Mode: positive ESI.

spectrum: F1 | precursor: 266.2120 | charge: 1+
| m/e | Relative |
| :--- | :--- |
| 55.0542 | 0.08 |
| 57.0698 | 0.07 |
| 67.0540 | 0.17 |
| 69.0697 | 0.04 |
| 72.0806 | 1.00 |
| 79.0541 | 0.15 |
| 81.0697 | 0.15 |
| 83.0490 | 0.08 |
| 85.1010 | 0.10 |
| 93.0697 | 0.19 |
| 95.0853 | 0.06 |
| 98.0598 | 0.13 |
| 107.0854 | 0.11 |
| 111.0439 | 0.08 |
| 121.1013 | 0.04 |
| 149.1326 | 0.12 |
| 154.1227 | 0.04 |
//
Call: The ion is C16H28NO2+. (p = 0.97). Observed at 9.9 min.
Peaks:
  m/z 55.0542 C4H7+
  m/z 57.0698 C4H9+
  m/z 67.0540 C5H7+
  m/z 69.0697 C5H9+
  m/z 72.0806 C4H10N+
  m/z 79.0541 C6H7+
  m/z 81.0697 C6H9+
  m/z 83.0490 C5H7O+
  m/z 85.1010 C6H13+
  m/z 93.0697 C7H9+
  m/z 95.0853 C7H11+
  m/z 98.0598 C5H8NO+
  m/z 107.0854 C8H11+
  m/z 111.0439 C6H7O2+
  m/z 121.1013 C9H13+
  m/z 149.1326 C11H17+
  m/z 154.1227 C9H16NO+

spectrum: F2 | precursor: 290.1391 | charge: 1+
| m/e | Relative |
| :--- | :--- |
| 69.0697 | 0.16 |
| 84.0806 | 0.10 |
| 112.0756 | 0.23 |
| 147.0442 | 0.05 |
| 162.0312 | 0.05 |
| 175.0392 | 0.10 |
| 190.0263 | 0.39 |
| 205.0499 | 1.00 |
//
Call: The ion is C16H20NO4+. (p = 1.00). Observed at 10.1 min.
Peaks:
  m/z 69.0697 C5H9+
  m/z 84.0806 C5H10N+
  m/z 112.0756 C6H10NO+
  m/z 147.0442 C9H7O2+
  m/z 175.0392 C10H7O3+
  m/z 190.0263 C10H6O4+•
  m/z 205.0499 C11H9O4+ (C5H11N lost)

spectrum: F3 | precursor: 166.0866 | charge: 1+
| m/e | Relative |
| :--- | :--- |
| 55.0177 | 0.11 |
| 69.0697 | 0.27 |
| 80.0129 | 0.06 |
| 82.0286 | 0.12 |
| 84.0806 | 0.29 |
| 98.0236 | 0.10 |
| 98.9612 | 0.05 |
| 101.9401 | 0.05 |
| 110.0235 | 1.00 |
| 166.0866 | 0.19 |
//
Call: The ion is C9H12NO2+. (p = 0.99). Observed at 9.8 min.
Chance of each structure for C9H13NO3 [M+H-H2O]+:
  24% 4-oxo-4-piperidin-1-ylbut-2-enoic acid, O=C(O)C=CC(=O)N1CCCCC1
  76% other
Peaks:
  m/z 55.0177 C3H3O+
  m/z 69.0697 C5H9+ (C4H3NO2 lost)
  m/z 80.0129 C4H2NO+ (C5H10O lost)
  m/z 82.0286 C4H4NO+ (C5H8O lost)
  m/z 84.0806 C5H10N+ (C4H2O2 lost)
  m/z 98.0236 C4H4NO2+ (C5H8 lost)
  m/z 110.0235 C5H4NO2+ (C4H8 lost)
  m/z 166.0866 C9H12NO2+ (precursor)

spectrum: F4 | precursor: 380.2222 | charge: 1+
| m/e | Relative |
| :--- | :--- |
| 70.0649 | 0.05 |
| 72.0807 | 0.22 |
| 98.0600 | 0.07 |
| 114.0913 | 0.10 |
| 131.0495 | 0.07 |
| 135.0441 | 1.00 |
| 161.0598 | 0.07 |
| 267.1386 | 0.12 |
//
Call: The ion is C24H30NO3+. (p = 1.00). Observed at 10.1 min.
Peaks:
  m/z 70.0649 C4H8N+
  m/z 72.0807 C4H10N+
  m/z 98.0600 C5H8NO+
  m/z 114.0913 C6H12NO+
  m/z 131.0495 C9H7O+
  m/z 135.0441 C8H7O2+
  m/z 161.0598 C10H9O2+
  m/z 267.1386 C18H19O2+

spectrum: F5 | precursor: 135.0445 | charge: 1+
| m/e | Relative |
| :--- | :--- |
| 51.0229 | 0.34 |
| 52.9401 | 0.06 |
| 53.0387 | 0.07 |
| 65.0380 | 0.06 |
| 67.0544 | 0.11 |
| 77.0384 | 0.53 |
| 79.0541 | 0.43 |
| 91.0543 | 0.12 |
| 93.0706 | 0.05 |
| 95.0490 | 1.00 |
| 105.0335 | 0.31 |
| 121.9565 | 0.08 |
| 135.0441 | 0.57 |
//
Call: The ion is C8H7O2+. Possibly formed in the source. (p = 1.00). Observed at 9.9 min.
Peaks:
  m/z 51.0229 C4H3+ (C4H4O2 lost)
  m/z 53.0387 C4H5+ (C4H2O2 lost)
  m/z 65.0380 C5H5+ (C3H2O2 lost)
  m/z 77.0384 C6H5+ (C2H2O2 lost)
  m/z 79.0541 C6H7+ (C2O2 lost)
  m/z 91.0543 C7H7+ (CO2 lost)
  m/z 105.0335 C7H5O+ (CH2O lost)
  m/z 135.0441 C8H7O2+ (precursor)

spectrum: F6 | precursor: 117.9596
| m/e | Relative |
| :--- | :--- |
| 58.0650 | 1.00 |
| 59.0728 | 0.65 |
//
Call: No annotation. Observed at 9.9 min.

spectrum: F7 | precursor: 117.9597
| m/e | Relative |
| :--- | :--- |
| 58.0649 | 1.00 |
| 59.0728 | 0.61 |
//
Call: Not annotated. Observed at 10.0 min.

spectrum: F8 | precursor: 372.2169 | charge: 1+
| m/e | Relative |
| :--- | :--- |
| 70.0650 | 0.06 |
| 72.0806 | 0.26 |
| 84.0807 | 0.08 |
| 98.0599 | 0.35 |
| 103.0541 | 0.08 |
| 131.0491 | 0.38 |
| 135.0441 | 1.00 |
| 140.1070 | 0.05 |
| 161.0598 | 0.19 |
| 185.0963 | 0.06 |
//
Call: The ion is C22H30NO4+. (p = 1.00). Observed at 9.9 min.
Peaks:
  m/z 70.0650 C4H8N+
  m/z 72.0806 C4H10N+
  m/z 84.0807 C5H10N+
  m/z 98.0599 C5H8NO+
  m/z 103.0541 C8H7+
  m/z 131.0491 C9H7O+
  m/z 135.0441 C8H7O2+
  m/z 140.1070 C8H14NO+
  m/z 161.0598 C10H9O2+
  m/z 185.0963 C13H13O+

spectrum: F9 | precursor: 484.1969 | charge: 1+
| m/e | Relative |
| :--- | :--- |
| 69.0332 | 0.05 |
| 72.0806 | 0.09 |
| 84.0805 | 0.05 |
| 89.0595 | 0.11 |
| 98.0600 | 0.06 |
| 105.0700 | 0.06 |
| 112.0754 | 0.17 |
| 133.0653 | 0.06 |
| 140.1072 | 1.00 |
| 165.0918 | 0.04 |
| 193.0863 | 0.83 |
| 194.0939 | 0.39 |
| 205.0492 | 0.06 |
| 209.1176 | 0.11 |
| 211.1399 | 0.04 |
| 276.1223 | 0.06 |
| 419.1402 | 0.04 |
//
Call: Best ion formula, uncertain: C26H30NO8+. (p = 0.51). Observed at 9.7 min.
Peaks:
  m/z 69.0332 C4H5O+
  m/z 72.0806 C4H10N+
  m/z 84.0805 C5H10N+
  m/z 89.0595 C4H9O2+
  m/z 98.0600 C5H8NO+
  m/z 105.0700 C8H9+
  m/z 112.0754 C6H10NO+
  m/z 133.0653 C9H9O+
  m/z 140.1072 C8H14NO+
  m/z 165.0918 C10H13O2+
  m/z 193.0863 C11H13O3+
  m/z 194.0939 C11H14O3+•
  m/z 205.0492 C11H9O4+
  m/z 209.1176 C12H17O3+
  m/z 276.1223 C15H18NO4+

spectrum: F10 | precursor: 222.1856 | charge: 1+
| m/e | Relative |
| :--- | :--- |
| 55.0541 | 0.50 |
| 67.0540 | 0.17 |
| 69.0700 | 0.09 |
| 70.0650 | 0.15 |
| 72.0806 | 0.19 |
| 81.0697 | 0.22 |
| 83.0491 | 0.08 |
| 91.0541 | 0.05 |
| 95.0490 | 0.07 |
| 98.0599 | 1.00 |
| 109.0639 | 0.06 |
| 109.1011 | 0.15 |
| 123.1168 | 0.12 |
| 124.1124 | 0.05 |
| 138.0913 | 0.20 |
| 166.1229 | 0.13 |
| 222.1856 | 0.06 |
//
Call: The ion is C14H24NO+. (p = 1.00). Observed at 10.1 min.
Peaks:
  m/z 55.0541 C4H7+
  m/z 67.0540 C5H7+
  m/z 69.0700 C5H9+
  m/z 70.0650 C4H8N+
  m/z 72.0806 C4H10N+
  m/z 81.0697 C6H9+
  m/z 83.0491 C5H7O+
  m/z 91.0541 C7H7+
  m/z 95.0490 C6H7O+
  m/z 98.0599 C5H8NO+
  m/z 109.0639 C7H9O+
  m/z 109.1011 C8H13+
  m/z 123.1168 C9H15+ (C5H9NO lost)
  m/z 124.1124 C8H14N+ (C6H10O lost)
  m/z 138.0913 C8H12NO+ (C6H12 lost)
  m/z 166.1229 C10H16NO+ (C4H8 lost)
  m/z 222.1856 C14H24NO+ (precursor)

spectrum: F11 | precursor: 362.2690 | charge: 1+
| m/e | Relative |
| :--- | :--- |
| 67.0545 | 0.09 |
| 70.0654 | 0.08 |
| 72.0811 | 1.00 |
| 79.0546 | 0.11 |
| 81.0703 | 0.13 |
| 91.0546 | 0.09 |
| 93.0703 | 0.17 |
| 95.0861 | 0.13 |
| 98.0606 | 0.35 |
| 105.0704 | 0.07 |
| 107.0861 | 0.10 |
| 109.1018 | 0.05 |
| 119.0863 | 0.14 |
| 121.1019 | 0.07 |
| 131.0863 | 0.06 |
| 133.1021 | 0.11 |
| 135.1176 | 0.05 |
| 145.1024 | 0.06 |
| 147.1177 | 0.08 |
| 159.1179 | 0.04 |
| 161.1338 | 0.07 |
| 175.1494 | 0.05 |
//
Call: The ion is C22H36NO3+. (p = 1.00). Observed at 10.0 min.
Peaks:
  m/z 67.0545 C5H7+
  m/z 70.0654 C4H8N+
  m/z 72.0811 C4H10N+
  m/z 79.0546 C6H7+
  m/z 81.0703 C6H9+
  m/z 91.0546 C7H7+
  m/z 93.0703 C7H9+
  m/z 95.0861 C7H11+
  m/z 98.0606 C5H8NO+
  m/z 105.0704 C8H9+
  m/z 107.0861 C8H11+
  m/z 109.1018 C8H13+
  m/z 119.0863 C9H11+
  m/z 121.1019 C9H13+
  m/z 131.0863 C10H11+
  m/z 135.1176 C10H15+

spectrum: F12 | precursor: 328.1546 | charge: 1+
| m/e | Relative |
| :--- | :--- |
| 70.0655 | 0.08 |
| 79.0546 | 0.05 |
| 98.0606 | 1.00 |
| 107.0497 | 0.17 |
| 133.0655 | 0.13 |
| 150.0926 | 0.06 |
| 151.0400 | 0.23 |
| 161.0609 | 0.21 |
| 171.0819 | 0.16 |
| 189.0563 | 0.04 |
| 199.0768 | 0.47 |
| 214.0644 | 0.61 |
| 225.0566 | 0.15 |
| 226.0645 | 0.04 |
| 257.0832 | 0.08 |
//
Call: C19H22NO4+; most likely C19H21NO4 as [M+H]+. No structure assigned. (p = 0.95). Observed at 9.7 min.
Peaks:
  m/z 70.0655 C4H8N+
  m/z 79.0546 C6H7+
  m/z 98.0606 C5H8NO+
  m/z 107.0497 C7H7O+
  m/z 133.0655 C9H9O+

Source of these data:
Organism: Piper
Mass spectrometer: Orbitrap ID-X
Preparation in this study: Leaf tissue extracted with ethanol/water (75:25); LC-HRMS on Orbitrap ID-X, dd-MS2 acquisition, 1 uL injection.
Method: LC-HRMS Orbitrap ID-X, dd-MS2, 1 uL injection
Extract: ethanol/water 75:25
Material: leaf
Data set: Piper Plants LC-HRMS Screening
Keywords: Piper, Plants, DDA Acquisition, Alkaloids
